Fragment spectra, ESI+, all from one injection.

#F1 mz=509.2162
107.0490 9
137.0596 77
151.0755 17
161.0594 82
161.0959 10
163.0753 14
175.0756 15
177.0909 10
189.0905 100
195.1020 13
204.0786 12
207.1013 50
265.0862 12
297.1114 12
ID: The ion is C29H33O8+. Retention time: 9.4 min.
Peak assignments: 107.0490: C7H7O+; 137.0596: C8H9O2+; 151.0755: C9H11O2+; 161.0594: C10H9O2+; 161.0959: C11H13O+; 163.0753: C10H11O2+; 175.0756: C11H11O2+; 177.0909: C11H13O2+; 189.0905: C12H13O2+; 195.1020: C11H15O3+; 204.0786: C12H12O3+•; 207.1013: C12H15O3+; 265.0862: C17H13O3+; 297.1114: C18H17O4+

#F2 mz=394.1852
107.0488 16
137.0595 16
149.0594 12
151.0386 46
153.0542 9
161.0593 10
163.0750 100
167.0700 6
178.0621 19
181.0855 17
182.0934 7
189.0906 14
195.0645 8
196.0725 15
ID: Likely formula C20H24O7 ([M+NH4]+, ion C20H28NO7+). Retention time: 9.4 min.
Ranked candidates for C20H24O7 [M+NH4]+: COc1cc(C(=O)C(CO)Oc2ccc(CCCO)cc2OC)ccc1O (in silico), p=0.17; COc1cc(C=CCO)cc(OC(CO)C(O)c2ccc(O)c(OC)c2)c1, p=0.04; none of these, p=0.79
Peak assignments: 107.0488: C7H7O+; 137.0595: C8H9O2+; 149.0594: C9H9O2+; 151.0386: C8H7O3+; 153.0542: C8H9O3+; 161.0593: C10H9O2+; 163.0750: C10H11O2+; 167.0700: C9H11O3+; 178.0621: C10H10O3+•; 181.0855: C10H13O3+; 189.0906: C12H13O2+; 195.0645: C10H11O4+ (loss of C10H17NO3); 196.0725: C10H12O4+•

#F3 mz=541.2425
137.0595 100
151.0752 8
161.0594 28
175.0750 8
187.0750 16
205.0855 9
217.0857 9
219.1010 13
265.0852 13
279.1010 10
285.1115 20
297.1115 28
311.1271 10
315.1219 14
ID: Likely formula C30H36O9 ([M+H]+, ion C30H37O9+). Retention time: 9.5 min.
Peak assignments: 137.0595: C8H9O2+; 151.0752: C9H11O2+; 161.0594: C10H9O2+; 175.0750: C11H11O2+; 187.0750: C12H11O2+; 205.0855: C12H13O3+; 217.0857: C13H13O3+; 219.1010: C13H15O3+; 265.0852: C17H13O3+; 279.1010: C18H15O3+; 285.1115: C17H17O4+; 297.1115: C18H17O4+; 311.1271: C19H19O4+; 315.1219: C18H19O5+

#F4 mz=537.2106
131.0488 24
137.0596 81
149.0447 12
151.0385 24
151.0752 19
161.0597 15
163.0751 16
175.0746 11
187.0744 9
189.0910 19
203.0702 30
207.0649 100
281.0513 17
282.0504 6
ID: The ion is C30H33O9+. Retention time: 9.6 min.
Peak assignments: 131.0488: C9H7O+; 137.0596: C8H9O2+; 149.0447: C5H9O5+; 151.0385: C8H7O3+; 151.0752: C9H11O2+; 161.0597: C10H9O2+; 163.0751: C10H11O2+; 175.0746: C11H11O2+; 187.0744: C12H11O2+; 189.0910: C12H13O2+; 203.0702: C12H11O3+; 207.0649: C11H11O4+

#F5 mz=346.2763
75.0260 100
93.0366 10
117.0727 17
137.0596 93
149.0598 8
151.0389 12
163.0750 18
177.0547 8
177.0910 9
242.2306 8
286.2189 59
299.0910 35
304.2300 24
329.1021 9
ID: No annotation. Retention time: 9.6 min.

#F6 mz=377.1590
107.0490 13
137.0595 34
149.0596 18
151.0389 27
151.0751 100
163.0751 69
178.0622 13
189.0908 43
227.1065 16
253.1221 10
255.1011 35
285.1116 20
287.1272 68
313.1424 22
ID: The ion is C20H25O7+. Retention time: 9.6 min.
Peak assignments: 107.0490: C7H7O+; 137.0595: C8H9O2+; 149.0596: C9H9O2+; 151.0389: C8H7O3+; 151.0751: C9H11O2+; 163.0751: C10H11O2+; 178.0622: C10H10O3+•; 189.0908: C12H13O2+ (loss of C8H12O5); 227.1065: C15H15O2+ (loss of C5H10O5); 253.1221: C17H17O2+ (loss of C3H8O5); 255.1011: C16H15O3+ (loss of C4H10O4); 285.1116: C17H17O4+ (loss of C3H8O3); 287.1272: C17H19O4+ (loss of C3H6O3); 313.1424: C19H21O4+ (loss of CH2O2 + H2O)

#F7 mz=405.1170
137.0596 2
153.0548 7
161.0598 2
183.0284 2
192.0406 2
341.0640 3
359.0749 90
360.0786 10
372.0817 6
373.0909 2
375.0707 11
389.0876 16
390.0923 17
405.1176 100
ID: Likely formula C20H20O9 ([M+H]+, ion C20H21O9+). Retention time: 9.6 min.
Ranked candidates for C20H20O9 [M+H]+: COc1ccc(-c2oc3cc(OC)c(OC)c(O)c3c(=O)c2OC)c(OC)c1O, p=0.20; Brickellin, COc1cc(O)c(-c2oc3cc(OC)c(OC)c(O)c3c(=O)c2OC)cc1OC, p=0.08; Distemonatin, COc1cc(OC)c(-c2oc3cc(OC)c(O)c(O)c3c(=O)c2OC)cc1OC, p=0.06; COc1cc(OC)c(-c2oc3c(OC)c(OC)cc(O)c3c(=O)c2OC)cc1O (in silico), p=0.03; none of these, p=0.63
Peak assignments: 153.0548: C8H9O3+; 359.0749: C18H15O8+ (loss of C2H6O); 375.0707: C18H15O9+ (loss of C2H6); 389.0876: C19H17O9+ (loss of CH4); 405.1176: C20H21O9+ precursor

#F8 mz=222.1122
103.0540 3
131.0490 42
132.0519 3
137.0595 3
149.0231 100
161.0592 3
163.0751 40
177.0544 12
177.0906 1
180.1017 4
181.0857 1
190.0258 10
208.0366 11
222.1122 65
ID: The ion is C12H16NO3+. Retention time: 9.6 min.
Peak assignments: 131.0490: C9H7O+ (loss of C3H9NO2); 149.0231: C8H5O3+ (loss of C4H11N); 163.0751: C10H11O2+ (loss of C2H5NO); 177.0544: C10H9O3+ (loss of C2H7N); 222.1122: C12H16NO3+ precursor

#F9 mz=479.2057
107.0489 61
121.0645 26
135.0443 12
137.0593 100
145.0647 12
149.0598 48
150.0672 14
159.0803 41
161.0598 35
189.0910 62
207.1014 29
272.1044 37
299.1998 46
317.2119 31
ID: Best ion formula, uncertain: C28H31O7+. Retention time: 9.6 min.
Peak assignments: 107.0489: C7H7O+; 121.0645: C8H9O+; 135.0443: C8H7O2+; 137.0593: C8H9O2+; 145.0647: C10H9O+; 149.0598: C9H9O2+; 150.0672: C9H10O2+•; 159.0803: C11H11O+; 161.0598: C10H9O2+; 189.0910: C12H13O2+; 207.1014: C12H15O3+; 272.1044: C16H16O4+•; 299.1998: C20H27O2+ (loss of C8H4O5)

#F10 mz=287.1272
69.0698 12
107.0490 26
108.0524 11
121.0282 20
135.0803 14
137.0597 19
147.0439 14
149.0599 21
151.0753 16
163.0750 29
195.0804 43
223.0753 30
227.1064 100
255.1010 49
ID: The ion is C17H19O4+. Co-elutes with F6, which gives this ion as a fragment: possibly formed in the source. Retention time: 9.6 min.
Peak assignments: 69.0698: C5H9+; 107.0490: C7H7O+ (loss of C10H12O3); 121.0282: C7H5O2+ (loss of C10H14O2); 135.0803: C9H11O+ (loss of C8H8O3); 137.0597: C8H9O2+ (loss of C9H10O2); 147.0439: C9H7O2+ (loss of C8H12O2); 149.0599: C9H9O2+ (loss of C8H10O2); 151.0753: C9H11O2+ (loss of C8H8O2); 163.0750: C10H11O2+ (loss of C7H8O2); 195.0804: C14H11O+ (loss of C3H8O3); 223.0753: C15H11O2+ (loss of C2H8O2); 227.1064: C15H15O2+ (loss of C2H4O2); 255.1010: C16H15O3+ (loss of CH4O)

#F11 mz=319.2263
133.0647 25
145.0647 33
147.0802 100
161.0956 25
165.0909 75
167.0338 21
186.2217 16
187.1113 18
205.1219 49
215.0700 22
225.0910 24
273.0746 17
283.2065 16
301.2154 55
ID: The ion is C20H31O3+. Retention time: 9.6 min.
Peak assignments: 133.0647: C9H9O+ (loss of C11H22O2); 145.0647: C10H9O+ (loss of C10H22O2); 147.0802: C10H11O+ (loss of C10H20O2); 161.0956: C11H13O+ (loss of C9H18O2); 165.0909: C10H13O2+ (loss of C10H18O); 187.1113: C13H15O+ (loss of C7H16O2); 205.1219: C13H17O2+ (loss of C7H14O); 301.2154: C20H29O2+ (loss of H2O)

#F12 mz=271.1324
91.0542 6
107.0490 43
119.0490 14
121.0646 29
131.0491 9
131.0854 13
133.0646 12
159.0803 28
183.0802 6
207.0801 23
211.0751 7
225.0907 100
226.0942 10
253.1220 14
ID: The ion is C17H19O3+. Retention time: 9.7 min.
Peak assignments: 91.0542: C7H7+ (loss of C10H12O3); 107.0490: C7H7O+ (loss of C10H12O2); 119.0490: C8H7O+ (loss of C9H12O2); 121.0646: C8H9O+ (loss of C9H10O2); 131.0491: C9H7O+ (loss of C8H12O2); 131.0854: C10H11+ (loss of C7H8O3); 133.0646: C9H9O+ (loss of C8H10O2); 159.0803: C11H11O+ (loss of C6H8O2); 183.0802: C13H11O+ (loss of C4H8O2); 207.0801: C15H11O+ (loss of C2H8O2); 211.0751: C14H11O2+ (loss of C3H8O); 225.0907: C15H13O2+ (loss of C2H6O); 253.1220: C17H17O2+ (loss of H2O)

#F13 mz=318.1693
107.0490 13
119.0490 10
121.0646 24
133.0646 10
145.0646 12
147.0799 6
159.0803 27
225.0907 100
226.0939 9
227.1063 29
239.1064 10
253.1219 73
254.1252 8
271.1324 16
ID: Likely formula C18H20O4 ([M+NH4]+, ion C18H24NO4+). Retention time: 9.7 min.
Peak assignments: 107.0490: C7H7O+; 119.0490: C8H7O+ (loss of C10H17NO3); 121.0646: C8H9O+ (loss of C10H15NO3); 133.0646: C9H9O+ (loss of C9H15NO3); 145.0646: C10H9O+ (loss of C8H15NO3); 147.0799: C10H11O+ (loss of C8H13NO3); 159.0803: C11H11O+ (loss of C7H13NO3); 225.0907: C15H13O2+ (loss of C3H11NO2); 227.1063: C15H15O2+ (loss of C3H9NO2); 239.1064: C16H15O2+ (loss of C2H9NO2); 253.1219: C17H17O2+ (loss of CH7NO2); 271.1324: C17H19O3+ (loss of CH5NO)

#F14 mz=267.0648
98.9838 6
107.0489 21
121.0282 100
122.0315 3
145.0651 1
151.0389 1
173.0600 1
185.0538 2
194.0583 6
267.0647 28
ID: Best ion formula, uncertain: C16H11O4+. Retention time: 9.7 min.
Peak assignments: 121.0282: C7H5O2+ (loss of C9H6O2); 267.0647: C16H11O4+ precursor

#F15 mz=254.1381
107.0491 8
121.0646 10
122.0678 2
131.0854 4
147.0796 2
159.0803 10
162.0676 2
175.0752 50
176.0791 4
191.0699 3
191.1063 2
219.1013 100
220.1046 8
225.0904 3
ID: Likely formula C13H16O4 ([M+NH4]+, ion C13H20NO4+). Retention time: 9.7 min.
Peak assignments: 107.0491: C7H7O+ (loss of C6H13NO3); 121.0646: C8H9O+ (loss of C5H11NO3); 159.0803: C11H11O+ (loss of C2H9NO3); 175.0752: C11H11O2+ (loss of C2H9NO2); 219.1013: C13H15O3+ (loss of H2O + NH3)

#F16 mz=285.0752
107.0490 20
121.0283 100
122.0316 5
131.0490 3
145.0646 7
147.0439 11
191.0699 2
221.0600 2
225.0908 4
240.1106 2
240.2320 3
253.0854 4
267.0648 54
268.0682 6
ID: Likely formula C16H12O5 ([M+H]+, ion C16H13O5+). Retention time: 9.7 min.
Peak assignments: 107.0490: C7H7O+ (loss of C9H6O4); 121.0283: C7H5O2+ (loss of C9H8O3); 145.0646: C10H9O+ (loss of C6H4O4); 147.0439: C9H7O2+ (loss of C7H6O3); 267.0648: C16H11O4+ (loss of H2O)

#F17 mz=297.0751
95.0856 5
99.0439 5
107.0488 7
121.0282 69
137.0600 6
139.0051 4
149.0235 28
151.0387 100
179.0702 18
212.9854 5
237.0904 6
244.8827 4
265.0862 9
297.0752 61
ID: The ion is C17H13O5+. Retention time: 9.7 min.
Peak assignments: 99.0439: C5H7O2+ (loss of C12H6O3); 107.0488: C7H7O+ (loss of C10H6O4); 121.0282: C7H5O2+ (loss of C10H8O3); 149.0235: C8H5O3+ (loss of C9H8O2); 151.0387: C8H7O3+ (loss of C9H6O2); 297.0752: C17H13O5+ precursor

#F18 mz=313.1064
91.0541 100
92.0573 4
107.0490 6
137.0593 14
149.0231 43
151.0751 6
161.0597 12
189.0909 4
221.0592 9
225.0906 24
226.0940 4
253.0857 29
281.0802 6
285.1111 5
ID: The ion is C18H17O5+. Retention time: 9.7 min.
Peak assignments: 91.0541: C7H7+; 107.0490: C7H7O+; 137.0593: C8H9O2+ (loss of C10H8O3); 149.0231: C8H5O3+ (loss of C10H12O2); 151.0751: C9H11O2+ (loss of C9H6O3); 161.0597: C10H9O2+ (loss of C8H8O3); 189.0909: C12H13O2+ (loss of C6H4O3); 221.0592: C15H9O2+ (loss of C3H8O3); 225.0906: C15H13O2+ (loss of C3H4O3); 253.0857: C16H13O3+ (loss of C2H4O2); 281.0802: C17H13O4+ (loss of CH4O); 285.1111: C17H17O4+ (loss of CO)

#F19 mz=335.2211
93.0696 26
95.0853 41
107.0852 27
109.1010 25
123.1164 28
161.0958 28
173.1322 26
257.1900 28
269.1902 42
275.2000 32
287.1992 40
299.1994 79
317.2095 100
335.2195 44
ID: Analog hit: Verrucarol | CC1=CC2OC3CC(O)C(C)(C2(CO)CC1)C31CO1 | [M+H]+ | delta +68.0626 | +C5H8. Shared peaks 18, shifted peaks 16. Ion C20H31O4+, neutral C20H30O4. The formula is firmer than the structure. Retention time: 9.8 min.
Peak assignments: 93.0696: C7H9+; 95.0853: C7H11+; 107.0852: C8H11+; 109.1010: C8H13+; 161.0958: C11H13O+ (loss of C9H18O3); 173.1322: C13H17+ (loss of C7H14O4); 257.1900: C18H25O+ (loss of C2H6O3); 269.1902: C19H25O+ (loss of CH6O3); 287.1992: C19H27O2+ (loss of CH4O2); 299.1994: C20H27O2+ (loss of 2 H2O); 317.2095: C20H29O3+ (loss of H2O); 335.2195: C20H31O4+ precursor

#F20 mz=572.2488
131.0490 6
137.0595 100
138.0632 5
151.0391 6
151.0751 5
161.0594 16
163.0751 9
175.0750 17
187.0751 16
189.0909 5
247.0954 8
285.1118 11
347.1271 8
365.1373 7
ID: Likely formula C30H34O10 ([M+NH4]+, ion C30H38NO10+). Retention time: 9.8 min.
Peak assignments: 131.0490: C9H7O+; 137.0595: C8H9O2+; 151.0391: C8H7O3+; 151.0751: C9H11O2+; 161.0594: C10H9O2+; 163.0751: C10H11O2+; 175.0750: C11H11O2+; 187.0751: C12H11O2+; 189.0909: C12H13O2+; 247.0954: C14H15O4+; 285.1118: C17H17O4+; 347.1271: C22H19O4+; 365.1373: C22H21O5+

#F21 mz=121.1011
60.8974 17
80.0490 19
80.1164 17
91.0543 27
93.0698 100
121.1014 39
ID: The ion is C9H13+. Retention time: 9.9 min.
Peak assignments: 91.0543: C7H7+ (loss of C2H6); 93.0698: C7H9+ (loss of C2H4); 121.1014: C9H13+ precursor

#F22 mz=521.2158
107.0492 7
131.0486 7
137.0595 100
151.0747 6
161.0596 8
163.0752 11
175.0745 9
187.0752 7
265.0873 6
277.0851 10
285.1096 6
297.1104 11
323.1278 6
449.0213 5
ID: The ion is C30H33O8+. Retention time: 9.9 min.
Peak assignments: 107.0492: C7H7O+; 131.0486: C9H7O+; 137.0595: C8H9O2+; 151.0747: C9H11O2+; 161.0596: C10H9O2+; 163.0752: C10H11O2+; 175.0745: C11H11O2+; 187.0752: C12H11O2+; 277.0851: C18H13O3+; 323.1278: C20H19O4+ (loss of C10H14O4)

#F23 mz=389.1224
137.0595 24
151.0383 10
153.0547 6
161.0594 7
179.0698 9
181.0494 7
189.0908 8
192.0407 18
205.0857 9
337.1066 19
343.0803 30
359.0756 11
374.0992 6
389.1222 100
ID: Best ion formula, uncertain: C20H21O8+. Retention time: 9.9 min.
Ranked candidates for C20H20O8 [M+H]+: Epoxyquinol B, CC1OC2C3=C(C(=O)C4OC4C3O)C1C1C(C)OC=C3C(O)C4OC4C(=O)C321, p=0.18; COc1ccc(C2Oc3c(ccc(OC)c3OC)C3OC(=O)OC23)cc1OC, p=0.03; none of these, p=0.79
Peak assignments: 137.0595: C8H9O2+; 151.0383: C8H7O3+; 153.0547: C8H9O3+; 161.0594: C10H9O2+; 179.0698: C10H11O3+; 181.0494: C9H9O4+; 189.0908: C12H13O2+; 192.0407: C10H8O4+•; 205.0857: C12H13O3+ (loss of C8H8O5); 343.0803: C18H15O7+ (loss of C2H6O); 359.0756: C18H15O8+ (loss of C2H6); 374.0992: C19H18O8+•; 389.1222: C20H21O8+ precursor

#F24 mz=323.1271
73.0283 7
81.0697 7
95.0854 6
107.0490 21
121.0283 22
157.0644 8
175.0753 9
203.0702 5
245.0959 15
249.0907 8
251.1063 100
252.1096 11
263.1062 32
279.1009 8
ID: Best ion formula, uncertain: C20H19O4+. Retention time: 9.9 min.
Peak assignments: 73.0283: C3H5O2+; 81.0697: C6H9+; 95.0854: C7H11+; 107.0490: C7H7O+; 121.0283: C7H5O2+; 157.0644: C11H9O+ (loss of C9H10O3); 175.0753: C11H11O2+ (loss of C9H8O2); 203.0702: C12H11O3+ (loss of C8H8O); 245.0959: C18H13O+ (loss of C2H6O3); 249.0907: C17H13O2+ (loss of C3H6O2); 251.1063: C17H15O2+ (loss of C3H4O2); 263.1062: C18H15O2+ (loss of C2H4O2); 279.1009: C18H15O3+ (loss of C2H4O)

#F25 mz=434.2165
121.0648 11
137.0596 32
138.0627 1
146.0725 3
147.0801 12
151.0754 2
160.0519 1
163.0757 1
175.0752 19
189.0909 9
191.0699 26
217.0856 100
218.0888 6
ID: The ion is C23H32NO7+. Retention time: 9.9 min.
Peak assignments: 121.0648: C8H9O+; 137.0596: C8H9O2+; 147.0801: C10H11O+; 175.0752: C11H11O2+; 189.0909: C12H13O2+; 191.0699: C11H11O3+; 217.0856: C13H13O3+

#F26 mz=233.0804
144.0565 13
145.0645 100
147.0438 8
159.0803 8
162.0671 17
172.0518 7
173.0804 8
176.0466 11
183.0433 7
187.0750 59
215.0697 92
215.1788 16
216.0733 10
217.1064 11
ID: The ion is C13H13O4+. Retention time: 9.9 min.
Peak assignments: 144.0565: C10H8O+•; 145.0645: C10H9O+ (loss of C3H4O3); 147.0438: C9H7O2+ (loss of C4H6O2); 159.0803: C11H11O+ (loss of C2H2O3); 162.0671: C10H10O2+•; 176.0466: C10H8O3+•; 183.0433: C12H7O2+ (loss of CH6O2); 187.0750: C12H11O2+ (loss of CH2O2); 215.0697: C13H11O3+ (loss of H2O)

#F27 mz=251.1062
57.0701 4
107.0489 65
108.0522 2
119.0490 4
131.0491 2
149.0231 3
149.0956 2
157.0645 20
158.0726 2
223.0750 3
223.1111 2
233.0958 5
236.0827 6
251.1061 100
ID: The ion is C17H15O2+. Retention time: 10.0 min.
Peak assignments: 107.0489: C7H7O+ (loss of C10H8O); 119.0490: C8H7O+ (loss of C9H8O); 157.0645: C11H9O+ (loss of C6H6O); 223.0750: C15H11O2+ (loss of C2H4); 233.0958: C17H13O+ (loss of H2O); 251.1061: C17H15O2+ precursor

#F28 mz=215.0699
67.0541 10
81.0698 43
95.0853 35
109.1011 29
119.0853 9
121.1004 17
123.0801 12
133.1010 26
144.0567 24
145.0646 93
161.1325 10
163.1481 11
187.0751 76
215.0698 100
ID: The ion is C13H11O3+. Retention time: 10.0 min.
Peak assignments: 67.0541: C5H7+ (loss of C8H4O3); 144.0567: C10H8O+•; 145.0646: C10H9O+ (loss of C3H2O2); 187.0751: C12H11O2+ (loss of CO); 215.0698: C13H11O3+ precursor

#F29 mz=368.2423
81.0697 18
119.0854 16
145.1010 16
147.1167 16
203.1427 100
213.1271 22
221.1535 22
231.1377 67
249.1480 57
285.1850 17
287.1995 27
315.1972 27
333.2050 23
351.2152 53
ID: Likely formula C20H30O5 ([M+NH4]+, ion C20H34NO5+). Retention time: 10.0 min.
Peak assignments: 81.0697: C6H9+; 119.0854: C9H11+; 145.1010: C11H13+; 147.1167: C11H15+; 203.1427: C14H19O+ (loss of C6H15NO4); 221.1535: C14H21O2+ (loss of C6H13NO3); 249.1480: C15H21O3+ (loss of C5H13NO2); 285.1850: C19H25O2+ (loss of CH9NO3); 287.1995: C19H27O2+ (loss of CH7NO3); 333.2050: C20H29O4+ (loss of H2O + NH3); 351.2152: C20H31O5+ (loss of NH3)

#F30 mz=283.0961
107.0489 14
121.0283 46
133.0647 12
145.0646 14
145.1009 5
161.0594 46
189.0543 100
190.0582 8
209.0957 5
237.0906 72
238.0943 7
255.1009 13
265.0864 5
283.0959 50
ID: The ion is C17H15O4+. Retention time: 10.0 min.
Peak assignments: 107.0489: C7H7O+ (loss of C10H8O3); 121.0283: C7H5O2+ (loss of C10H10O2); 133.0647: C9H9O+ (loss of C8H6O3); 145.0646: C10H9O+ (loss of C7H6O3); 161.0594: C10H9O2+ (loss of C7H6O2); 189.0543: C11H9O3+ (loss of C6H6O); 209.0957: C15H13O+ (loss of C2H2O3); 237.0906: C16H13O2+ (loss of CH2O2); 255.1009: C16H15O3+ (loss of CO); 265.0864: C17H13O3+ (loss of H2O); 283.0959: C17H15O4+ precursor

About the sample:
Organisms in the study include: Aspergillaceae sp., Meruliaceae sp.
Mass spectrometer: Q Exactive Plus
Material: unwetted wood shavings
Extract: 50/50 methanol/water
Study: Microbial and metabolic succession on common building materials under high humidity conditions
